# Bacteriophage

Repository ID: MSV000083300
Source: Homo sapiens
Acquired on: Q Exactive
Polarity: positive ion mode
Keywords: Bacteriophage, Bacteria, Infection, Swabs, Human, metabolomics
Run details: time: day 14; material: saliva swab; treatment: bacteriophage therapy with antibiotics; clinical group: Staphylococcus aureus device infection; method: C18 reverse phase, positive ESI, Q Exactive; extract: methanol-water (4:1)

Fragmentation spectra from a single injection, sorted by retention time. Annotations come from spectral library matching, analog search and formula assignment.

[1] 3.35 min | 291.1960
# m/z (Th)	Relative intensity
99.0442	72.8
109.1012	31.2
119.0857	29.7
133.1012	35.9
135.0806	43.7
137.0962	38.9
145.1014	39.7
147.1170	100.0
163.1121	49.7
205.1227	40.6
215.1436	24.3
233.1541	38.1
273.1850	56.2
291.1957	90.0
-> C18H27O3+; most likely C18H26O3 as [M+H]+. No structure assigned. Estimated probability 0.79.
Assigned peaks: 291.1957 = C18H27O3+ (precursor); 273.1850 = C18H25O2+ (loss of H2O); 233.1541 = C15H21O2+ (loss of C3H6O); 215.1436 = C15H19O+ (loss of C3H8O2); 205.1227 = C13H17O2+ (loss of C5H10O); 163.1121 = C11H15O+; 147.1170 = C11H15+; 145.1014 = C11H13+; 137.0962 = C9H13O+; 135.0806 = C9H11O+; 133.1012 = C10H13+; 119.0857 = C9H11+; 109.1012 = C8H13+; 99.0442 = C5H7O2+

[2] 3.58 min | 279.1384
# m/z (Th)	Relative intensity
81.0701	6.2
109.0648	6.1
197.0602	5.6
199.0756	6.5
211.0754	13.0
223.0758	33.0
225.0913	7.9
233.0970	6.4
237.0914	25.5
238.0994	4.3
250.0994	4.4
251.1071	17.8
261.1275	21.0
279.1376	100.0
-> The ion is C19H19O2+. Estimated probability 1.00.
Assigned peaks: 279.1376 = C19H19O2+ (precursor); 261.1275 = C19H17O+ (loss of H2O); 251.1071 = C17H15O2+ (loss of C2H4); 250.0994 = C17H14O2+•; 238.0994 = C16H14O2+•; 237.0914 = C16H13O2+ (loss of C3H6); 233.0970 = C17H13O+ (loss of C2H6O); 225.0913 = C15H13O2+ (loss of C4H6); 223.0758 = C15H11O2+ (loss of C4H8); 211.0754 = C14H11O2+ (loss of C5H8); 199.0756 = C13H11O2+ (loss of C6H8); 197.0602 = C13H9O2+ (loss of C6H10); 109.0648 = C7H9O+; 81.0701 = C6H9+

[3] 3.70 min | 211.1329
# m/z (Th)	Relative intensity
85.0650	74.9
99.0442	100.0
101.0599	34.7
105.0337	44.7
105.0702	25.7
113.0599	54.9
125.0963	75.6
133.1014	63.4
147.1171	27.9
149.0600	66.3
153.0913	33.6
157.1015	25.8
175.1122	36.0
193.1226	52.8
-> The ion is C12H19O3+. Estimated probability 1.00.
Assigned peaks: 193.1226 = C12H17O2+ (loss of H2O); 175.1122 = C12H15O+ (loss of 2 H2O); 157.1015 = C12H13+ (loss of 3 H2O); 153.0913 = C9H13O2+ (loss of C3H6O); 149.0600 = C9H9O2+ (loss of C3H10O); 147.1171 = C11H15+ (loss of CH2O2 + H2O); 133.1014 = C10H13+ (loss of C2H6O3); 125.0963 = C8H13O+ (loss of C4H6O2); 113.0599 = C6H9O2+ (loss of C6H10O); 105.0702 = C8H9+; 105.0337 = C7H5O+; 101.0599 = C5H9O2+; 99.0442 = C5H7O2+; 85.0650 = C5H9O+

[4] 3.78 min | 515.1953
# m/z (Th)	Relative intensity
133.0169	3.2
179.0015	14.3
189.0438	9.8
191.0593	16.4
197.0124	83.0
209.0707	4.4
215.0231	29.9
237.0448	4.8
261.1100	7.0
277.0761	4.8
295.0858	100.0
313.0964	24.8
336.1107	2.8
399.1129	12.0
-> Unknown.

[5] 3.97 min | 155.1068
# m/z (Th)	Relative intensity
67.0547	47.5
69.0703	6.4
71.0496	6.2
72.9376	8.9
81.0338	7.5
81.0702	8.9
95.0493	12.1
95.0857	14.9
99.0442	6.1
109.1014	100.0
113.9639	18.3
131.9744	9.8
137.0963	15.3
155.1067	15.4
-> The ion is C9H15O2+. Estimated probability 1.00.
Assigned peaks: 155.1067 = C9H15O2+ (precursor); 137.0963 = C9H13O+ (loss of H2O); 109.1014 = C8H13+ (loss of CH2O2); 99.0442 = C5H7O2+ (loss of C4H8); 95.0857 = C7H11+ (loss of C2H4O2); 95.0493 = C6H7O+ (loss of C3H8O); 81.0702 = C6H9+ (loss of C3H6O2); 81.0338 = C5H5O+ (loss of C4H10O); 71.0496 = C4H7O+ (loss of C5H8O); 69.0703 = C5H9+ (loss of C4H6O2); 67.0547 = C5H7+ (loss of C4H8O2)

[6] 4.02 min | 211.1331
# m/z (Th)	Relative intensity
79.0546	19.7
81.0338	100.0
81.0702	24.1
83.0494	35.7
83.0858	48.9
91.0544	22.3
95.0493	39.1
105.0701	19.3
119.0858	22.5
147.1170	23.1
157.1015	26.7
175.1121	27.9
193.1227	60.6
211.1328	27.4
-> The ion is C12H19O3+. Estimated probability 1.00.
Assigned peaks: 211.1328 = C12H19O3+ (precursor); 193.1227 = C12H17O2+ (loss of H2O); 175.1121 = C12H15O+ (loss of 2 H2O); 157.1015 = C12H13+ (loss of 3 H2O); 147.1170 = C11H15+ (loss of CH2O2 + H2O); 119.0858 = C9H11+ (loss of C3H8O3); 105.0701 = C8H9+; 95.0493 = C6H7O+; 91.0544 = C7H7+; 83.0858 = C6H11+; 83.0494 = C5H7O+; 81.0702 = C6H9+; 81.0338 = C5H5O+; 79.0546 = C6H7+

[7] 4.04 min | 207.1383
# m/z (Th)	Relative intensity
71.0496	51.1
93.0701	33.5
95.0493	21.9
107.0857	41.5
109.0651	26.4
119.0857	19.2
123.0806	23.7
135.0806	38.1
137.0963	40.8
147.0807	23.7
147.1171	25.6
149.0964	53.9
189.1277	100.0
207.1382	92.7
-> The ion is C13H19O2+. Estimated probability 1.00.
Assigned peaks: 207.1382 = C13H19O2+ (precursor); 189.1277 = C13H17O+ (loss of H2O); 149.0964 = C10H13O+ (loss of C3H6O); 147.1171 = C11H15+ (loss of C2H4O2); 147.0807 = C10H11O+ (loss of C3H8O); 137.0963 = C9H13O+ (loss of C4H6O); 135.0806 = C9H11O+ (loss of C4H8O); 123.0806 = C8H11O+ (loss of C5H8O); 119.0857 = C9H11+ (loss of C4H8O2); 109.0651 = C7H9O+ (loss of C6H10O); 107.0857 = C8H11+; 95.0493 = C6H7O+; 93.0701 = C7H9+; 71.0496 = C4H7O+

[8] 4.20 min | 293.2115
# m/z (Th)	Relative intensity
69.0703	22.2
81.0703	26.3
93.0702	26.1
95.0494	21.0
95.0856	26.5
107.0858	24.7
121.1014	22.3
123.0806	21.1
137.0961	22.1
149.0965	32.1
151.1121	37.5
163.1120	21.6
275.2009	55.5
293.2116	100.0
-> The ion is C18H29O3+. Class: Fatty Acyls. Estimated probability 1.00.
Assigned peaks: 293.2116 = C18H29O3+ (precursor); 275.2009 = C18H27O2+ (loss of H2O); 163.1120 = C11H15O+; 151.1121 = C10H15O+; 149.0965 = C10H13O+; 137.0961 = C9H13O+; 123.0806 = C8H11O+; 121.1014 = C9H13+; 107.0858 = C8H11+; 95.0856 = C7H11+; 95.0494 = C6H7O+; 93.0702 = C7H9+; 81.0703 = C6H9+; 69.0703 = C5H9+

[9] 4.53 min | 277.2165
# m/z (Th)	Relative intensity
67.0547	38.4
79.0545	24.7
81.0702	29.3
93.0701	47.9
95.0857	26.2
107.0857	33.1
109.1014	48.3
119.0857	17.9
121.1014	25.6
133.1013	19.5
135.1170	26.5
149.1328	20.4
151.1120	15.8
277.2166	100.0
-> The ion is C18H29O2+. Class: Fatty Acyls. Estimated probability 1.00.
Assigned peaks: 277.2166 = C18H29O2+ (precursor); 151.1120 = C10H15O+; 149.1328 = C11H17+; 135.1170 = C10H15+; 133.1013 = C10H13+; 121.1014 = C9H13+; 119.0857 = C9H11+; 109.1014 = C8H13+; 107.0857 = C8H11+; 95.0857 = C7H11+; 93.0701 = C7H9+; 81.0702 = C6H9+; 79.0545 = C6H7+; 67.0547 = C5H7+

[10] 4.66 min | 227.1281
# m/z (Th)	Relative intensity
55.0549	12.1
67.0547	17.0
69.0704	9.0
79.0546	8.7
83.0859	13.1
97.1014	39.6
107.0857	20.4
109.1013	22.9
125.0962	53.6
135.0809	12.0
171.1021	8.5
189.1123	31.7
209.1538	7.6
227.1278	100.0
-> The ion is C12H19O4+. Estimated probability 1.00.
Assigned peaks: 227.1278 = C12H19O4+ (precursor); 189.1123 = C9H17O4+ (loss of C3H2); 171.1021 = C9H15O3+ (loss of C3H4O); 135.0809 = C9H11O+ (loss of C3H8O3); 125.0962 = C8H13O+; 109.1013 = C8H13+; 107.0857 = C8H11+; 97.1014 = C7H13+; 83.0859 = C6H11+; 79.0546 = C6H7+; 69.0704 = C5H9+; 67.0547 = C5H7+; 55.0549 = C4H7+

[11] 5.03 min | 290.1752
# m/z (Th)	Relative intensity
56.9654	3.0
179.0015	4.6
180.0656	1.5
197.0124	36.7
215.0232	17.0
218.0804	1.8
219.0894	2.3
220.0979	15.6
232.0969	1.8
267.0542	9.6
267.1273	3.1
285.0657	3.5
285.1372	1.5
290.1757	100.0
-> Unknown.

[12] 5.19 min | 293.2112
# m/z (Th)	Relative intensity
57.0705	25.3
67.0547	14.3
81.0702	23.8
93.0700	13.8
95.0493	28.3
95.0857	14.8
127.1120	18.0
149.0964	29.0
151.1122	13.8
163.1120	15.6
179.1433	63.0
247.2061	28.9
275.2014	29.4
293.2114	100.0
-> The ion is C18H29O3+. Estimated probability 1.00.
Assigned peaks: 293.2114 = C18H29O3+ (precursor); 275.2014 = C18H27O2+ (loss of H2O); 247.2061 = C17H27O+ (loss of CH2O2); 179.1433 = C12H19O+; 163.1120 = C11H15O+; 151.1122 = C10H15O+; 149.0964 = C10H13O+; 127.1120 = C8H15O+; 95.0857 = C7H11+; 95.0493 = C6H7O+; 93.0700 = C7H9+; 81.0702 = C6H9+; 67.0547 = C5H7+; 57.0705 = C4H9+

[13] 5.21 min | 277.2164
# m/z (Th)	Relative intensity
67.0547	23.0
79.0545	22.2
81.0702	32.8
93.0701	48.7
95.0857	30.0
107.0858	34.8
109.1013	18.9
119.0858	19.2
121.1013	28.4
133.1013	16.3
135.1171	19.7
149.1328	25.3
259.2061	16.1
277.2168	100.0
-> The ion is C18H29O2+. Estimated probability 1.00.
Assigned peaks: 277.2168 = C18H29O2+ (precursor); 259.2061 = C18H27O+ (loss of H2O); 149.1328 = C11H17+; 135.1171 = C10H15+; 133.1013 = C10H13+; 121.1013 = C9H13+; 119.0858 = C9H11+; 109.1013 = C8H13+; 107.0858 = C8H11+; 95.0857 = C7H11+; 93.0701 = C7H9+; 81.0702 = C6H9+; 79.0545 = C6H7+; 67.0547 = C5H7+

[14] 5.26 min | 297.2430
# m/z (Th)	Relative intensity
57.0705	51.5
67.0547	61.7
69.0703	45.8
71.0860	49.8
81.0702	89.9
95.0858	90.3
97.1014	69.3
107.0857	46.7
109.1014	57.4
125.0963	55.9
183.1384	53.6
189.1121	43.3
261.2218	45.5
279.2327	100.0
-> The ion is C18H33O3+. Estimated probability 1.00.
Assigned peaks: 279.2327 = C18H31O2+ (loss of H2O); 261.2218 = C18H29O+ (loss of 2 H2O); 183.1384 = C11H19O2+; 125.0963 = C8H13O+; 109.1014 = C8H13+; 107.0857 = C8H11+; 97.1014 = C7H13+; 95.0858 = C7H11+; 81.0702 = C6H9+; 71.0860 = C5H11+; 69.0703 = C5H9+; 67.0547 = C5H7+; 57.0705 = C4H9+

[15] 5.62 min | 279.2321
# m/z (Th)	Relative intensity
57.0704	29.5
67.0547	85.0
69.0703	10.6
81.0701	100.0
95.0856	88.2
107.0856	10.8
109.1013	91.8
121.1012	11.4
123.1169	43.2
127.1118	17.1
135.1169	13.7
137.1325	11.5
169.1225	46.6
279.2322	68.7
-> The ion is C18H31O2+. Class: Fatty Acyls. Estimated probability 1.00.
Assigned peaks: 279.2322 = C18H31O2+ (precursor); 169.1225 = C10H17O2+; 137.1325 = C10H17+; 135.1169 = C10H15+; 127.1118 = C8H15O+; 123.1169 = C9H15+; 121.1012 = C9H13+; 109.1013 = C8H13+; 107.0856 = C8H11+; 95.0856 = C7H11+; 81.0701 = C6H9+; 69.0703 = C5H9+; 67.0547 = C5H7+; 57.0704 = C4H9+

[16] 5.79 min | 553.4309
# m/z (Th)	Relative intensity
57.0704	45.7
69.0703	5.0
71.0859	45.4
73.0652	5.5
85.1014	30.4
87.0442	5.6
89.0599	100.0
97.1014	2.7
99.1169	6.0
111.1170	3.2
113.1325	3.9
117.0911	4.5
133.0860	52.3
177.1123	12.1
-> The ion is C29H61O9+. Class: Organooxygen compounds. Estimated probability 0.99.
Assigned peaks: 177.1123 = C8H17O4+; 133.0860 = C6H13O3+; 117.0911 = C6H13O2+; 99.1169 = C7H15+; 89.0599 = C4H9O2+; 87.0442 = C4H7O2+; 85.1014 = C6H13+; 73.0652 = C4H9O+; 71.0859 = C5H11+; 69.0703 = C5H9+; 57.0704 = C4H9+

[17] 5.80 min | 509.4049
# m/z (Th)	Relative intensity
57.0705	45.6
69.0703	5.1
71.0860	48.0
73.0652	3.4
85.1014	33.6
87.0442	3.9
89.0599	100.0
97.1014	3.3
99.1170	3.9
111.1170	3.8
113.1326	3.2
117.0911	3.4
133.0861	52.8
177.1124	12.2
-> C27H57O8+; most likely C27H56O8 as [M+H]+. No structure assigned. Class: Organooxygen compounds. Estimated probability 0.99.
Assigned peaks: 85.1014 = C6H13+; 71.0860 = C5H11+; 69.0703 = C5H9+; 57.0705 = C4H9+
Possible structures for C27H56O8 [M+H]+ (probability): CCCCCCCCCCCCCOCCOCCOCCOCCOCCOCCOCCO, p=0.30; CC(C)CCCCCCCCCCOCCOCCOCCOCCOCCOCCOCCO, p=0.10; other, p=0.60

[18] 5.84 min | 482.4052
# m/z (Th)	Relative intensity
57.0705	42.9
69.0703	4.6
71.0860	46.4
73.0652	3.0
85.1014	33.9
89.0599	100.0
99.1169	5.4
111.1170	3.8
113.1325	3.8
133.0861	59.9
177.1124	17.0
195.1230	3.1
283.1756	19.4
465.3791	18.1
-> C25H56NO7+; most likely C25H52O7 as [M+NH4]+. No structure assigned. Class: Organooxygen compounds. Estimated probability 0.92.
Assigned peaks: 465.3791 = C25H53O7+ (loss of NH3); 283.1756 = C12H27O7+; 99.1169 = C7H15+; 85.1014 = C6H13+; 71.0860 = C5H11+; 69.0703 = C5H9+; 57.0705 = C4H9+
Possible structures for C25H52O7 [M+NH4]+ (probability): CCCCCCCCCCCCCOCCOCCOCCOCCOCCOCCO, p=0.30; CC(C)CCCCCCCCCCOCCOCCOCCOCCOCCOCCO, p=0.10; other, p=0.60

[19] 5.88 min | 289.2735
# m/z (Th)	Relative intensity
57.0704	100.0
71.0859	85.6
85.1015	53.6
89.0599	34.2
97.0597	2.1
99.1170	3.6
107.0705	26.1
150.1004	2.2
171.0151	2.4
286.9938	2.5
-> C17H37O3+; most likely C17H36O3 as [M+H]+. No structure assigned. Class: Organooxygen compounds. Estimated probability 0.99.
Assigned peaks: 107.0705 = C4H11O3+; 85.1015 = C6H13+; 71.0859 = C5H11+; 57.0704 = C4H9+
Possible structures for C17H36O3 [M+H]+ (probability): 2-(2-tridecoxyethoxy)ethanol, CCCCCCCCCCCCCOCCOCCO, p=0.27; other, p=0.73

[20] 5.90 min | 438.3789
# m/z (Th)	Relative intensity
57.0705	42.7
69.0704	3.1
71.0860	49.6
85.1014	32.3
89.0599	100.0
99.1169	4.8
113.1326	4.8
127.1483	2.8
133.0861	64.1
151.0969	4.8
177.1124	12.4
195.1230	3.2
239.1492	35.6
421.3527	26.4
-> C23H52NO6+; most likely C23H48O6 as [M+NH4]+. No structure assigned. Class: Organooxygen compounds. Estimated probability 0.99.
Assigned peaks: 421.3527 = C23H49O6+ (loss of NH3); 239.1492 = C10H23O6+; 151.0969 = C6H15O4+; 113.1326 = C8H17+; 99.1169 = C7H15+; 85.1014 = C6H13+; 71.0860 = C5H11+; 57.0705 = C4H9+
Possible structures for C23H48O6 [M+NH4]+ (probability): 2-[2-[2-[2-(2-tridecoxyethoxy)ethoxy]ethoxy]ethoxy]ethanol, CCCCCCCCCCCCCOCCOCCOCCOCCOCCO, p=0.30; other, p=0.70

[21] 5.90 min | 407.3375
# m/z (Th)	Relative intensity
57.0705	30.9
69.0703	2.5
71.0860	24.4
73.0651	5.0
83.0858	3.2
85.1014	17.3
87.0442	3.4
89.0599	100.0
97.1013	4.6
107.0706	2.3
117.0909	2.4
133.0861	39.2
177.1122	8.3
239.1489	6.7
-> Laureth-5, C22H46O6, [M+H]+, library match (level 2). SMILES CCCCCCCCCCCCOCCOCCOCCOCCOCCO The spectrum does not place double bonds or branches. (Organic oxygen compounds > Organooxygen compounds).
Assigned peaks: 239.1489 = C10H23O6+; 117.0909 = C6H13O2+; 97.1013 = C7H13+; 87.0442 = C4H7O2+; 85.1014 = C6H13+; 83.0858 = C6H11+; 73.0651 = C4H9O+; 71.0860 = C5H11+; 69.0703 = C5H9+; 57.0705 = C4H9+

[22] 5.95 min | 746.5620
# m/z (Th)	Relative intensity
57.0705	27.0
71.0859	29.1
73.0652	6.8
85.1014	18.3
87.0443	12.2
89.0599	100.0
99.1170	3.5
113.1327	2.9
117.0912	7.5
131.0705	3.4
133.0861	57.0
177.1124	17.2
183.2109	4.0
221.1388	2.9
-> C37H80NO13+; most likely C37H76O13 as [M+NH4]+. No structure assigned. Class: Organooxygen compounds. Estimated probability 0.98.
Assigned peaks: 177.1124 = C8H17O4+; 133.0861 = C6H13O3+; 117.0912 = C6H13O2+; 89.0599 = C4H9O2+; 87.0443 = C4H7O2+; 85.1014 = C6H13+; 73.0652 = C4H9O+; 71.0859 = C5H11+; 57.0705 = C4H9+
Possible structures for C37H76O13 [M+NH4]+ (probability): CCCCCCCCCCCCCOCCOCCOCCOCCOCCOCCOCCOCCOCCOCCOCCOCCO, p=0.30; CC(C)CCCCCCCCCCOCCOCCOCCOCCOCCOCCOCCOCCOCCOCCOCCOCCO, p=0.06; other, p=0.64

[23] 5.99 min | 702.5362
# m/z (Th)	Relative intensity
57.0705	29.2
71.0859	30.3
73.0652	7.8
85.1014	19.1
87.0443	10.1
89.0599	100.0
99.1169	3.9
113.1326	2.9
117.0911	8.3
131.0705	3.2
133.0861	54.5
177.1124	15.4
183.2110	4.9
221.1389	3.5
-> C35H76NO12+; most likely C35H72O12 as [M+NH4]+. No structure assigned. Class: Organooxygen compounds. Estimated probability 0.96.
Assigned peaks: 183.2110 = C13H27+; 177.1124 = C8H17O4+; 133.0861 = C6H13O3+; 117.0911 = C6H13O2+; 89.0599 = C4H9O2+; 87.0443 = C4H7O2+; 85.1014 = C6H13+; 73.0652 = C4H9O+; 71.0859 = C5H11+; 57.0705 = C4H9+
Possible structures for C35H72O12 [M+NH4]+ (probability): CCCCCCCCCCCCCOCCOCCOCCOCCOCCOCCOCCOCCOCCOCCOCCO, p=0.30; CC(C)CCCCCCCCCCOCCOCCOCCOCCOCCOCCOCCOCCOCCOCCOCCO, p=0.08; other, p=0.62

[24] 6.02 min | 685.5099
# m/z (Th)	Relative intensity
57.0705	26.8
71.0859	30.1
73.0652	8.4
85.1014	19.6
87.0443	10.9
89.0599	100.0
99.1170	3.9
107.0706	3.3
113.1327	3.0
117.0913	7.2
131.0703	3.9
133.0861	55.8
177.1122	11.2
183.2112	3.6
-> The ion is C35H73O12+. Class: Organooxygen compounds. Estimated probability 0.99.
Assigned peaks: 177.1122 = C8H17O4+; 133.0861 = C6H13O3+; 117.0913 = C6H13O2+; 89.0599 = C4H9O2+; 87.0443 = C4H7O2+; 85.1014 = C6H13+; 73.0652 = C4H9O+; 71.0859 = C5H11+; 57.0705 = C4H9+

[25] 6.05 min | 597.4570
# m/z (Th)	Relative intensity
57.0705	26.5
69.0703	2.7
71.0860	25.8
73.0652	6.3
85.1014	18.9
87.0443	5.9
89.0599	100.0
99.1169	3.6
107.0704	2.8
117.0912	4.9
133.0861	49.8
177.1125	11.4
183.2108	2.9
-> The ion is C31H65O10+. Class: Organooxygen compounds. Estimated probability 0.99.
Assigned peaks: 177.1125 = C8H17O4+; 133.0861 = C6H13O3+; 117.0912 = C6H13O2+; 89.0599 = C4H9O2+; 87.0443 = C4H7O2+; 85.1014 = C6H13+; 73.0652 = C4H9O+; 71.0860 = C5H11+; 57.0705 = C4H9+

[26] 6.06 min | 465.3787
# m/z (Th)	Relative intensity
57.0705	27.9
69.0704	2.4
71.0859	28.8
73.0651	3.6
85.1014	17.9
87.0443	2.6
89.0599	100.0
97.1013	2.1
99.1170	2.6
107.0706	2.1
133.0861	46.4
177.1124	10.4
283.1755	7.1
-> C25H53O7+; most likely C25H52O7 as [M+H]+. No structure assigned. Class: Organooxygen compounds. Estimated probability 0.97.
Assigned peaks: 283.1755 = C12H27O7+; 85.1014 = C6H13+; 71.0859 = C5H11+; 57.0705 = C4H9+
Possible structures for C25H52O7 [M+H]+ (probability): CCCCCCCCCCCCCOCCOCCOCCOCCOCCOCCO, p=0.30; CC(C)CCCCCCCCCCOCCOCCOCCOCCOCCOCCO, p=0.12; other, p=0.58

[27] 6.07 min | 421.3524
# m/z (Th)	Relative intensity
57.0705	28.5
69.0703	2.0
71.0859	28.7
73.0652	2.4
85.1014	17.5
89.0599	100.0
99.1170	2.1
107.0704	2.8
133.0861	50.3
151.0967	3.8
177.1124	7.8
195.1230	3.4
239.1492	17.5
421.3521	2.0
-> C23H49O6+; most likely C23H48O6 as [M+H]+. No structure assigned. Class: Organooxygen compounds. Estimated probability 0.98.
Assigned peaks: 421.3521 = C23H49O6+ (precursor); 239.1492 = C10H23O6+; 85.1014 = C6H13+; 71.0859 = C5H11+; 57.0705 = C4H9+
Possible structures for C23H48O6 [M+H]+ (probability): 2-[2-[2-[2-(2-tridecoxyethoxy)ethoxy]ethoxy]ethoxy]ethanol, CCCCCCCCCCCCCOCCOCCOCCOCCOCCO, p=0.48; other, p=0.52

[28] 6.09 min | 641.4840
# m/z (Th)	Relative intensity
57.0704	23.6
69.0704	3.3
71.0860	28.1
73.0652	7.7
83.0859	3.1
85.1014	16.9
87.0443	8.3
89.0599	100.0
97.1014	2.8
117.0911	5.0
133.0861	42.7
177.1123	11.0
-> The ion is C33H69O11+. Class: Organooxygen compounds. Estimated probability 0.99.
Assigned peaks: 177.1123 = C8H17O4+; 133.0861 = C6H13O3+; 117.0911 = C6H13O2+; 89.0599 = C4H9O2+; 87.0443 = C4H7O2+; 85.1014 = C6H13+; 73.0652 = C4H9O+; 71.0860 = C5H11+; 57.0704 = C4H9+

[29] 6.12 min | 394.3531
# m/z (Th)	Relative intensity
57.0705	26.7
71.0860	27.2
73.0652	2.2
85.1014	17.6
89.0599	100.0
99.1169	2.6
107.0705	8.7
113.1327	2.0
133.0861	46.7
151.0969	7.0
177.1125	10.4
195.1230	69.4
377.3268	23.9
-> C21H48NO5+; most likely C21H44O5 as [M+NH4]+. No structure assigned. Class: Organooxygen compounds. Estimated probability 0.99.
Assigned peaks: 377.3268 = C21H45O5+ (loss of NH3); 195.1230 = C8H19O5+; 151.0969 = C6H15O4+; 107.0705 = C4H11O3+; 85.1014 = C6H13+; 71.0860 = C5H11+; 57.0705 = C4H9+
Possible structures for C21H44O5 [M+NH4]+ (probability): 2-[2-[2-(2-tridecoxyethoxy)ethoxy]ethoxy]ethanol, CCCCCCCCCCCCCOCCOCCOCCOCCO, p=0.30; 2-[2-[2-[2-(11-methyldodecoxy)ethoxy]ethoxy]ethoxy]ethanol, CC(C)CCCCCCCCCCOCCOCCOCCOCCO, p=0.05; other, p=0.65

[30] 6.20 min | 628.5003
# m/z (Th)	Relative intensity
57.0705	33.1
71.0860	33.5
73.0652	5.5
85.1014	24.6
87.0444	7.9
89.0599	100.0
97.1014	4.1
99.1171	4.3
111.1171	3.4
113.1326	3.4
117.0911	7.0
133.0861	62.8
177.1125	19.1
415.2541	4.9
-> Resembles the [M+NH4]+ spectrum of Polidocanol (CCCCCCCCCCCCOCCOCCOCCOCCOCCOCCOCCOCCOCCO, m/z 600.4681); the precursor differs by +C2H4. That gives C32H66O10 ([M+NH4]+). Reads as C2H4 more (chain two carbons longer, or two methyls).
Assigned peaks: 415.2541 = C18H39O10+; 177.1125 = C8H17O4+; 133.0861 = C6H13O3+; 117.0911 = C6H13O2+; 113.1326 = C8H17+; 111.1171 = C8H15+; 99.1171 = C7H15+; 97.1014 = C7H13+; 89.0599 = C4H9O2+; 87.0444 = C4H7O2+; 85.1014 = C6H13+; 73.0652 = C4H9O+; 71.0860 = C5H11+; 57.0705 = C4H9+

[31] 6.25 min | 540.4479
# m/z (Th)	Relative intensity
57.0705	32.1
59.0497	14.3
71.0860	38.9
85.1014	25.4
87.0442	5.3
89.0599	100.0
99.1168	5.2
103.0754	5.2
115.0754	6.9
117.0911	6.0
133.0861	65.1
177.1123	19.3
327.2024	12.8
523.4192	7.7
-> C28H62NO8+; most likely C28H58O8 as [M+NH4]+. No structure assigned. Class: Organooxygen compounds. Estimated probability 0.98.
Assigned peaks: 327.2024 = C14H31O8+; 117.0911 = C6H13O2+; 115.0754 = C6H11O2+; 103.0754 = C5H11O2+; 99.1168 = C7H15+; 87.0442 = C4H7O2+; 85.1014 = C6H13+; 71.0860 = C5H11+; 59.0497 = C3H7O+; 57.0705 = C4H9+
Possible structures for C28H58O8 [M+NH4]+ (probability): CCCCCCCCCCCCCCOCCOCCOCCOCCOCCOCCOCCO, p=0.48; other, p=0.52

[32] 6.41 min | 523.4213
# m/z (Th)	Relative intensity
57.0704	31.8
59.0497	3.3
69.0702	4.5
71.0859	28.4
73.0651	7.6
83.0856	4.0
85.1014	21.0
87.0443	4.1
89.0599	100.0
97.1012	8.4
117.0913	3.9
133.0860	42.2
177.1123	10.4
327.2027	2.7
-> The ion is C28H59O8+. Class: Organooxygen compounds. Estimated probability 0.99.
Assigned peaks: 97.1012 = C7H13+; 87.0443 = C4H7O2+; 85.1014 = C6H13+; 83.0856 = C6H11+; 73.0651 = C4H9O+; 71.0859 = C5H11+; 69.0702 = C5H9+; 57.0704 = C4H9+

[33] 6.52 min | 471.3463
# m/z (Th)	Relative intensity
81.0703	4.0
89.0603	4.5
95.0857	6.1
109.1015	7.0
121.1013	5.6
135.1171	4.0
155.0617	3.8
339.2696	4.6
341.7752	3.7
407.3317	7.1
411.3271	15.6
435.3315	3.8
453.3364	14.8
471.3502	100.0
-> The ion is C30H47O4+. Estimated probability 0.99.
Assigned peaks: 471.3502 = C30H47O4+ (precursor); 453.3364 = C30H45O3+ (loss of H2O); 411.3271 = C28H43O2+ (loss of C2H4O2); 407.3317 = C29H43O+ (loss of CH2O2 + H2O); 339.2696 = C24H35O+; 135.1171 = C10H15+; 121.1013 = C9H13+; 109.1015 = C8H13+; 95.0857 = C7H11+; 81.0703 = C6H9+
